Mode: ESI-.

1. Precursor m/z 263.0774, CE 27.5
- 59.0139; 100 C2H3O2-
- 58.0238; 1
- 118.8357; 1
- 147.0214; 1
- 157.8305; 1
- 85.1106; 1
Annotation: Ion C10H15O8-, likely [M-H]- of C10H16O8; structure open. Estimated probability 0.96.

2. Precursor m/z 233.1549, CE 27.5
- 233.1548; 100 C15H21O2- (precursor)
- 135.0817; 13 C9H11O- loss of C6H10O
- 59.0139; 5 C2H3O2- loss of C13H18
- 175.1129; 5 C12H15O- loss of C3H6O
- 191.1080; 5 C12H15O2- loss of C3H6
- 133.0661; 3 C9H9O- loss of C6H12O
- 163.1128; 2 C11H15O- loss of C4H6O
- 231.1393; 1
- 75.0088; 1
- 215.1440; 1 C15H19O- loss of H2O
- 147.0818; 1 C10H11O- loss of C5H10O
- 173.0453; 1
- 173.0975; 1 C12H13O- loss of C3H8O
- 190.9869; 1
- 152.9179; 1
- 161.0971; 1 C11H13O- loss of C4H8O
- 172.8802; 1
- 203.1440; 1 C14H19O- loss of CH2O
- 93.0347; 1 C6H5O- loss of C9H16O
- 205.1595; 1 C14H21O- loss of CO
- 149.0612; 1
- 151.0401; 1
- 189.1287; 1
Annotation: The ion is C15H21O2-. Estimated probability 1.00.

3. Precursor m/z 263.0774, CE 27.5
- 59.0139; 100 C2H3O2-
- 183.0450; 1
- 71.0140; 1
Annotation: Ion C10H15O8-, likely [M-H]- of C10H16O8; structure open. Estimated probability 0.90.

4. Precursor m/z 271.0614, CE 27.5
- 271.0613; 100 C15H11O5- (precursor)
- 253.0506; 14 C15H9O4- loss of H2O
- 125.0245; 12 C6H5O3- loss of C9H6O2
- 197.0608; 10 C13H9O2- loss of C2H2O3
- 161.0609; 7
- 151.0039; 7
- 63.0241; 7 C5H3-
- 107.0140; 6
- 83.0139; 6 C4H3O2- loss of C11H8O3
- 65.0033; 5 C4HO-
- 225.0557; 4 C14H9O3- loss of CH2O2
- 57.0346; 3 C3H5O-
- 165.0197; 2 C8H5O4- loss of C7H6O
- 124.0167; 2 C6H4O3-•
- 157.0661; 2 C11H9O- loss of C4H2O4
- 185.0603; 2 C12H9O2- loss of C3H2O3
- 181.0661; 2 C13H9O- loss of C2H2O4
- 215.0719; 2 C13H11O3- loss of C2O2
- 209.0605; 2 C14H9O2- loss of CH2O3
- 115.0554; 1 C9H7- loss of C6H4O5
- 119.0502; 1 C8H7O- loss of C7H4O4
- 137.0245; 1 C7H5O3- loss of C8H6O2
- 91.0554; 1 C7H7- loss of C8H4O5
- 199.0763; 1 C13H11O2- loss of C2O3
- 109.0295; 1 C6H5O2- loss of C9H6O3
- 135.0454; 1 C8H7O2- loss of C7H4O3
- 153.0196; 1 C7H5O4- loss of C8H6O
- 171.0814; 1 C12H11O- loss of C3O4
- 173.0607; 1 C11H9O2- loss of C4H2O3
- 93.0347; 1 C6H5O- loss of C9H6O4
- 131.0502; 1 C9H7O- loss of C6H4O4
- 169.0141; 1 C7H5O5- loss of C8H6
- 147.0819; 1
- 175.0767; 1
- 213.0558; 1 C13H9O3- loss of C2H2O2
- 227.0716; 1 C14H11O3- loss of CO2
Annotation: The ion is C15H11O5-. Estimated probability 1.00.

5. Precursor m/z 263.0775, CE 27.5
- 59.0139; 100 C2H3O2-
- 71.0138; 2
- 73.0295; 1
- 180.0658; 1
- 69.0344; 1
Annotation: Ion C10H15O8-, likely [M-H]- of C10H16O8; structure open. Estimated probability 0.81.

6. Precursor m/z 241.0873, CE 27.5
- 241.0873; 100 C15H13O3- (precursor)
- 157.0660; 15 C11H9O- loss of C4H4O2
- 199.0767; 10 C13H11O2- loss of C2H2O
- 197.0976; 8 C14H13O- loss of CO2
- 107.0504; 5 C7H7O- loss of C8H6O2
- 79.0554; 3 C6H7- loss of C9H6O3
- 181.0661; 3 C13H9O- loss of C2H4O2
- 129.0710; 1 C10H9- loss of C5H4O3
- 225.0550; 1
- 201.0561; 1 C12H9O3- loss of C3H4
- 195.0822; 1 C14H11O- loss of CH2O2
- 211.0771; 1 C14H11O2- loss of CH2O
- 133.0295; 1 C8H5O2- loss of C7H8O
- 213.0928; 1 C14H13O2- loss of CO
- 155.0870; 1 C12H11- loss of C3H2O3
- 182.0734; 1
- 226.1000; 1
- 135.0453; 1 C8H7O2- loss of C7H6O
- 223.0771; 1 C15H11O2- loss of H2O
- 139.0767; 1
- 159.0450; 1 C10H7O2- loss of C5H6O
- 169.0659; 1 C12H9O- loss of C3H4O2
- 197.1551; 1
- 57.0345; 1 C3H5O- loss of C12H8O2
- 156.0581; 1
- 180.0583; 1
- 197.0610; 1 C13H9O2- loss of C2H4O
- 223.1349; 1
- 59.0138; 1
- 143.0870; 1
- 158.0697; 1
- 170.0740; 1
- 183.0448; 1
- 198.1010; 1
- 226.0624; 1
Annotation: The ion is C15H13O3-. Estimated probability 1.00.

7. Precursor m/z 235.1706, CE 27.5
- 235.1705; 100 C15H23O2- (precursor)
- 59.0139; 7 C2H3O2- loss of C13H20
- 191.1807; 2 C14H23- loss of CO2
- 217.1602; 1 C15H21O- loss of H2O
- 233.1550; 1
- 71.0138; 1 C3H3O2- loss of C12H20
- 163.1489; 1 C12H19- loss of C3H4O2
- 83.0506; 1 C5H7O- loss of C10H16O
- 173.0609; 1
- 61.9883; 1
- 85.0294; 1 C4H5O2- loss of C11H18
- 92.9281; 1
- 101.0249; 1
- 191.0707; 1
Annotation: The ion is C15H23O2-. Likely class: Fatty Acyls. Estimated probability 1.00.

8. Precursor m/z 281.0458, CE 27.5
- 281.0457; 100 C16H9O5- (precursor)
- 253.0507; 56 C15H9O4- loss of CO
- 225.0556; 5 C14H9O3- loss of C2O2
- 252.0427; 5
- 209.0611; 5 C14H9O2- loss of C2O3
- 224.0480; 5
- 223.0400; 5
- 251.0347; 4
- 135.0091; 4
- 208.0530; 3
- 91.0191; 3
- 195.0450; 3 C13H7O2- loss of C3H2O3
- 254.0541; 3
- 133.0296; 2 C8H5O2- loss of C8H4O3
- 197.0608; 2 C13H9O2- loss of C3O3
- 279.0297; 2
- 196.0530; 2
- 132.0219; 2
- 180.0584; 2
- 211.0403; 2 C13H7O3- loss of C3H2O2
- 167.0507; 1 C12H7O- loss of C4H2O4
- 185.0611; 1
- 169.0657; 1
- 117.0346; 1 C8H5O- loss of C8H4O4
- 181.0656; 1 C13H9O- loss of C3O4
- 96.9602; 1
- 226.0275; 1
- 254.0222; 1
- 143.0504; 1
- 153.0197; 1
- 183.0458; 1 C12H7O2- loss of C4H2O3
- 207.0452; 1
- 235.0400; 1
Annotation: [M-H]- of Pseudobaptigenin (C16H10O5); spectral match. O=c1c(-c2ccc3c(c2)OCO3)coc2cc(O)ccc12. (Isoflavonoids).

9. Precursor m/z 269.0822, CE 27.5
- 225.0922; 100 C15H13O2- loss of CO2
- 269.0821; 85 C16H13O4- (precursor)
- 239.0715; 53 C15H11O3- loss of CH2O
- 254.0950; 33
- 181.1024; 19 C14H13- loss of C2O4
- 149.0245; 16 C8H5O3- loss of C8H8O
- 211.0766; 8 C14H11O2- loss of C2H2O2
- 221.0609; 7 C15H9O2- loss of CH4O2
- 134.0374; 7
- 226.0955; 6
- 121.0297; 5 C7H5O2- loss of C9H8O2
- 183.0815; 5 C13H11O- loss of C3H2O3
- 137.0248; 4 C7H5O3- loss of C9H8O
- 195.0819; 4 C14H11O- loss of C2H2O3
- 254.0590; 4
- 193.0664; 4
- 106.0425; 3
- 179.0869; 3
- 240.0750; 3
- 124.0169; 3
- 148.0169; 3
- 59.0139; 3
- 141.0714; 3
- 197.0977; 2
- 155.0862; 2
- 169.0662; 2
- 255.0980; 2
- 87.0453; 2
- 55.0188; 2
- 167.0866; 2
- 109.0292; 1
- 123.0090; 1
- 177.0713; 1
- 186.9563; 1
- 91.0190; 1
- 117.0347; 1
Annotation: The ion is C16H13O4-. Estimated probability 1.00.

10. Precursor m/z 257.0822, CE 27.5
- 121.0297; 100 C7H5O2- loss of C8H8O2
- 257.0822; 85 C15H13O4- (precursor)
- 108.0218; 62 C6H4O2-•
- 123.0453; 60 C7H7O2- loss of C8H6O2
- 225.0558; 43 C14H9O3- loss of CH4O
- 135.0090; 21
- 93.0346; 21 C6H5O- loss of C9H8O3
- 107.0503; 16 C7H7O- loss of C8H6O3
- 151.0401; 16 C8H7O3- loss of C7H6O
- 91.0190; 7
- 197.0609; 6 C13H9O2- loss of C2H4O2
- 224.0482; 5
- 242.0576; 5
- 95.0140; 4
- 195.0451; 4
- 227.0720; 3
- 80.0268; 3
- 122.0331; 3
- 239.0707; 2
- 136.0168; 2
- 149.0246; 2
- 229.0872; 2
- 213.0911; 2
- 133.0298; 2
- 81.0345; 1
- 123.0090; 1
- 109.0246; 1
- 166.0271; 1
- 181.0662; 1
- 226.0594; 1
- 124.0488; 1
- 151.0045; 1
- 169.0655; 1
- 137.0241; 1
Annotation: The ion is C15H13O4-. Estimated probability 1.00.

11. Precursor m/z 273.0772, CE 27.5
- 243.0664; 100 C14H11O4- loss of CH2O
- 273.0770; 82 C15H13O5- (precursor)
- 175.0766; 25 C11H11O2- loss of C4H2O3
- 200.0479; 21 C12H8O3-•
- 227.0716; 21 C14H11O3- loss of CH2O2
- 157.0660; 18 C11H9O- loss of C4H4O4
- 201.0559; 18 C12H9O3- loss of C3H4O2
- 199.0404; 16 C12H7O3- loss of C3H6O2
- 187.0764; 16 C12H11O2- loss of C3H2O3
- 172.0533; 15 C11H8O2-•
- 255.0663; 15 C15H11O4- loss of H2O
- 171.0817; 14 C12H11O- loss of C3H2O4
- 171.0453; 12 C11H7O2- loss of C4H6O3
- 245.0822; 11 C14H13O4- loss of CO
- 217.0875; 10 C13H13O3- loss of C2O2
- 229.0865; 9 C14H13O3- loss of CO2
- 215.0715; 9 C13H11O3- loss of C2H2O2
- 188.0117; 8
- 199.0767; 8 C13H11O2- loss of C2H2O3
- 107.0503; 8 C7H7O- loss of C8H6O4
- 244.0690; 7
- 229.0509; 5 C13H9O4- loss of C2H4O
- 159.0447; 5 C10H7O2- loss of C5H6O3
- 185.0603; 5 C12H9O2- loss of C3H4O3
- 156.0581; 4
- 160.0164; 4
- 130.0426; 3
- 159.0819; 3
- 183.0811; 3
- 129.0712; 3
- 201.0925; 3
- 121.0294; 3
- 145.0296; 3
- 174.0322; 2
- 225.0558; 2
- 271.0614; 2
Annotation: The ion is C15H13O5-. Estimated probability 1.00.

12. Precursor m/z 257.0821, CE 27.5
- 213.0922; 100 C14H13O2- loss of CO2
- 257.0820; 84 C15H13O4- (precursor)
- 122.0375; 43 C7H6O2-•
- 171.0817; 16 C12H11O- loss of C3H2O3
- 214.0956; 6
- 81.0347; 4 C5H5O- loss of C10H8O3
- 137.0246; 4 C7H5O3- loss of C8H8O
- 125.0245; 4
- 169.1020; 4
- 108.0218; 3
- 153.0198; 1
- 169.0660; 1
- 123.0411; 1
- 156.0581; 1
- 109.0296; 1
- 172.0854; 1
Annotation: The ion is C15H13O4-. Likely class: Stilbenes. Estimated probability 1.00.

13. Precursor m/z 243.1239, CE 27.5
- 243.1238; 100 C12H19O5- (precursor)
- 225.1133; 65 C12H17O4- loss of H2O
- 207.1026; 32 C12H15O3- loss of 2 H2O
- 199.1341; 22 C11H19O3- loss of CO2
- 181.1236; 19 C11H17O2- loss of CH2O3
- 99.0089; 15 C4H3O3- loss of C8H16O2
- 148.0532; 10
- 163.1131; 6 C11H15O- loss of CH4O4
- 125.0974; 5 C8H13O- loss of C4H6O4
- 137.0611; 5
- 122.0375; 5
- 163.0769; 5
- 79.9574; 4
- 97.0296; 4 C5H5O2- loss of C7H14O3
- 226.1176; 3
- 71.0502; 3 C4H7O- loss of C8H12O4
- 155.1441; 2 C10H19O- loss of C2O4
- 97.0658; 2 C6H9O- loss of C6H10O4
- 208.1062; 1
- 110.0373; 1
- 109.0660; 1 C7H9O- loss of C5H10O4
- 59.0139; 1 C2H3O2- acetate or sugar cross-ring ion
- 142.0267; 1
- 200.1382; 1
- 153.1291; 1
- 83.0503; 1
- 197.1175; 1
- 57.0346; 1 C3H5O- loss of C9H14O4
- 135.0812; 1 C9H11O- loss of C3H8O4
- 241.1064; 1
- 57.0144; 1
- 95.0508; 1
- 152.0125; 1
- 182.1272; 1
Annotation: Neutral formula C12H20O5 ([M-H]-); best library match 4-Oxododecanedioic acid, SMILES O=C(O)CCCCCCCC(=O)CCC(=O)O.

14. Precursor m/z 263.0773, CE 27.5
- 59.0139; 100 C2H3O2-
- 115.0766; 21 C6H11O2- loss of C4H4O6
- 131.0714; 10 C6H11O3- loss of C4H4O5
- 71.0137; 6 C3H3O2- loss of C7H12O6
- 101.0241; 6 C4H5O3- loss of C6H10O5
- 73.0296; 4
- 115.0513; 3
- 85.0659; 3
- 113.0244; 2
- 85.0295; 2
- 73.0407; 2
- 164.0723; 2
- 204.0438; 2
- 147.0450; 2
- 175.0406; 2
- 83.0145; 1
- 96.9602; 1
- 185.8754; 1
- 229.0183; 1
- 219.0304; 1
- 71.9175; 1
- 121.0177; 1
Annotation: Ion C10H15O8-, likely [M-H]- of C10H16O8; structure open. Estimated probability 0.77.

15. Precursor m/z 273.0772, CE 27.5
- 245.0821; 100 C14H13O4- loss of CO
- 273.0772; 88 C15H13O5- (precursor)
- 201.0195; 43
- 216.0429; 35 C12H8O4-•
- 190.0275; 16 C10H6O4-•
- 215.0356; 12 C12H7O4- loss of C3H6O
- 202.0271; 10 C11H6O4-•
- 173.0246; 9
- 246.0852; 7
- 229.0510; 6 C13H9O4- loss of C2H4O
- 213.1501; 6
- 187.0402; 5 C11H7O3- loss of C4H6O2
- 216.0068; 4
- 222.0167; 4
- 243.0671; 4
- 211.1699; 3
- 176.0113; 3
- 189.0196; 3
- 59.0137; 3
- 70.0005; 3
- 134.0376; 3
- 161.0244; 2
- 227.0718; 2
- 211.0406; 2
- 174.0318; 2
- 217.0468; 2
- 148.0168; 1
- 159.0450; 1
- 175.0770; 1
- 199.0397; 1
- 255.0674; 1
- 244.0746; 1
- 145.0295; 1
- 157.0656; 1
- 187.0773; 1
- 203.0306; 1
Annotation: The ion is C15H13O5-. Estimated probability 1.00.

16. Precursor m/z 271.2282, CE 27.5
- 271.2280; 100 C16H31O3- (precursor)
- 225.2227; 4 C15H29O- loss of CH2O2
- 253.2168; 1 C16H29O2- loss of H2O
- 269.2126; 1
- 125.0245; 1
- 59.0138; 1 C2H3O2-
- 176.9883; 1
Annotation: The ion is C16H31O3-. Estimated probability 1.00.

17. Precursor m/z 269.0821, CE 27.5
- 269.0820; 100 C16H13O4- (precursor)
- 135.0090; 73
- 91.0190; 37
- 153.0194; 15 C7H5O4- loss of C9H8
- 254.0588; 10 C15H10O4-•
- 133.0298; 3 C8H5O2- loss of C8H8O2
- 239.0351; 2
- 136.0124; 2
- 121.0295; 1
- 65.0034; 1
- 132.0210; 1
- 226.0275; 1
- 92.0225; 1
- 255.0609; 1
Annotation: The ion is C16H13O4-. Estimated probability 1.00.

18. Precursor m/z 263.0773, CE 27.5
- 59.0139; 100 C2H3O2-
- 163.0400; 6 C9H7O3- loss of CH8O5
- 71.0137; 6 C3H3O2- loss of C7H12O6
- 101.0245; 3
- 83.0141; 3
- 73.0296; 2
- 94.0301; 2
- 65.9946; 2
- 84.0294; 2
Annotation: Ion C10H15O8-, likely [M-H]- of C10H16O8; structure open. Estimated probability 0.80.

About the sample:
Species named by the depositors: Amorpha fruticosa
Mass spectrometer: Q Exactive
Dataset: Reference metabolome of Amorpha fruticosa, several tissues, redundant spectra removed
